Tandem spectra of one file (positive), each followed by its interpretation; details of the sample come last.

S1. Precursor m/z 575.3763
# VERY STRONG [50-100%]
575.376 [C26H51N6O8+ precursor] 319.234 [C14H31N4O4+] 257.149 [C12H21N2O4+] 201.123 [C9H17N2O3+]
# STRONG [15-50%]
457.265 [C21H37N4O7+] 401.239 [C18H33N4O6+]
# MEDIUM [4-15%]
375.260 [C17H35N4O5+] 320.237 258.153 202.127 183.113 [C9H15N2O2+] 165.102 [C9H13N2O+]
# WEAK [0-4%]
283.129 [C13H19N2O5+] 166.086 [C9H12NO2+] 158.118 [C8H16NO2+] 154.086 [C8H12NO2+] 119.118 [C5H15N2O+] 102.091 [C5H12NO+]
Interpretation: Level 3: related to the [M+H]+ ion of deferoxamine, CC(=O)N(O)CCCCCNC(=O)CCC(=O)N(O)CCCCCNC(=O)CCC(=O)N(O)CCCCCN, with +CH2 (+14.0157 Da). That gives C26H50N6O8 ([M+H]+). Reads as one more CH2 (methylated form or homolog). The formula is firmer than the structure. Retention time: 2.6 min.

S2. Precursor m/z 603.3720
# VERY STRONG [50-100%]
285.144 [C13H21N2O5+]
# STRONG [15-50%]
603.371 [C27H51N6O9+ precursor] 319.234 [C14H31N4O4+] 243.134 [C11H19N2O4+] 201.123 [C9H17N2O3+]
# MEDIUM [4-15%]
403.255 [C18H35N4O6+] 286.148 144.102 [C7H14NO2+]
# WEAK [0-4%]
485.261 [C22H37N4O8+] 401.240 [C18H33N4O6+] 361.245 [C16H33N4O5+] 320.238 283.129 [C13H19N2O5+] 257.149 186.113 [C9H16NO3+] 183.113 [C9H15N2O2+] 165.102 [C9H13N2O+] 119.118 [C5H15N2O+]
Interpretation: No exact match. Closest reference: deferoxamine, CC(=O)N(O)CCCCCNC(=O)CCC(=O)N(O)CCCCCNC(=O)CCC(=O)N(O)CCCCCN ([M+H]+ 561.3606), shifted by +42.0106 (+C2H2O). Formula C27H50N6O9, [M+H]+. Treat the relationship as a lead only. Retention time: 2.6 min.

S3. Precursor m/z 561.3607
# VERY STRONG [50-100%]
561.361 [C25H49N6O8+ precursor] 319.234 [C14H31N4O4+ (piece *N(O)CCCCCNC(=O)CCC(=O)N(O)CCCCCN)] 243.134 [C11H19N2O4+ (piece *C(=O)CCC(=O)NCCCCCN(O)C(C)=O)] 201.123 [C9H17N2O3+]
# MEDIUM [4-15%]
443.250 [C20H35N4O7+] 401.239 [C18H33N4O6+] 361.245 [C16H33N4O5+] 244.138 183.113 [C9H15N2O2+] 165.102 [C9H13N2O+]
# WEAK [0-4%]
320.237 257.149 242.126 202.127 154.086 [C8H12NO2+] 144.102 [C7H14NO2+ (piece *CCCCCN(O)C(C)=O)] 119.118 [C5H15N2O+ (piece *N(O)CCCCCN)] 102.091 [C5H12NO+]
Interpretation: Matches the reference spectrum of deferoxamine. Formula C25H48N6O8, ion [M+H]+, structure CC(=O)N(O)CCCCCNC(=O)CCC(=O)N(O)CCCCCNC(=O)CCC(=O)N(O)CCCCCN. Retention time: 2.7 min.

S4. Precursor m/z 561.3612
# VERY STRONG [50-100%]
561.361 [C25H49N6O8+ precursor] 319.234 [C14H31N4O4+ (piece *N(O)CCCCCNC(=O)CCC(=O)N(O)CCCCCN)] 243.134 [C11H19N2O4+ (piece *C(=O)CCC(=O)NCCCCCN(O)C(C)=O)] 201.123 [C9H17N2O3+]
# MEDIUM [4-15%]
443.250 [C20H35N4O7+] 401.239 [C18H33N4O6+] 361.244 [C16H33N4O5+] 320.237 305.218 257.149 244.137 183.113 [C9H15N2O2+] 165.102 [C9H13N2O+]
# WEAK [0-4%]
283.129 [C13H19N2O5+] 202.127 154.086 [C8H12NO2+] 144.102 [C7H14NO2+ (piece *CCCCCN(O)C(C)=O)] 102.091 [C5H12NO+]
Interpretation: deferoxamine, C25H48N6O8, [M+H]+, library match (level 2). SMILES CC(=O)N(O)CCCCCNC(=O)CCC(=O)N(O)CCCCCNC(=O)CCC(=O)N(O)CCCCCN. Class: Organic acids and derivatives / Carboxylic acids and derivatives. Retention time: 2.6 min.

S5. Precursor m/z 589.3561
# VERY STRONG [50-100%]
285.145 [C13H21N2O5+]
# STRONG [15-50%]
589.355 [C26H49N6O9+ precursor] 305.218 [C13H29N4O4+] 243.134 [C11H19N2O4+] 201.123 [C9H17N2O3+]
# MEDIUM [4-15%]
485.261 [C22H37N4O8+] 475.182 403.255 [C18H35N4O6+] 286.148 187.108 [C8H15N2O3+] 184.097 [C9H14NO3+] 144.102 [C7H14NO2+] 120.081 [C8H10N+]
# WEAK [0-4%]
360.155 186.112 185.092 165.102 116.071
Interpretation: C26H49N6O9+; most likely C26H48N6O9 as [M+H]+. No structure assigned. Likely class: Fatty Acyls. Retention time: 2.6 min.

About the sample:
Source: Streptomyces sp.
Acquired on: Q Exactive
Study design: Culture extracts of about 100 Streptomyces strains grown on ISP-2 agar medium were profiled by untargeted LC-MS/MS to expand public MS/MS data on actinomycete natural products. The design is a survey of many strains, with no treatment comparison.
Sample: method: C18 reversed phase, positive mode DDA, Q Exactive; medium: ISP-2 agar; material: culture extract; extract: methanol; time: 14 days
Dataset: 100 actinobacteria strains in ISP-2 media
